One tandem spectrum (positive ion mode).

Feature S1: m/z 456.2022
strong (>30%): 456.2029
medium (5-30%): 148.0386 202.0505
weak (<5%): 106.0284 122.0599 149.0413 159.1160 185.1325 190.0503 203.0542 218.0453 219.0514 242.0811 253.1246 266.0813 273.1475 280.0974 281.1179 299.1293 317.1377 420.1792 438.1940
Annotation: Fragments: 202.0505 C11H8NO3+, 148.0386 C8H6NO2+. Ion C25H30NO7+, likely [M+H]+ of C25H29NO7; structure open. Estimated probability 0.90. Retention 3.0 min.
Chance of each structure for C25H29NO7 [M+H]+: CC1(CO)C(O)CCC2(C)C1CC(O)C1(C)Oc3cc(-c4cccnc4)oc(=O)c3C(=O)C21 14%; CC12COOC1CCC1(C)C2CC(O)C2(C)Oc3cc(-c4cccnc4)oc(=O)c3C(O)C12 5%; other 81%

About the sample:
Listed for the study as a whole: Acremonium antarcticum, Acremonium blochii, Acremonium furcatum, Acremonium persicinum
Instrument: impact HD
Preparation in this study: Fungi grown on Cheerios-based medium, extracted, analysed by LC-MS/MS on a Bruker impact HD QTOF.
Medium: Cheerios-based medium
Method: LC-MS/MS, Bruker impact HD
Project: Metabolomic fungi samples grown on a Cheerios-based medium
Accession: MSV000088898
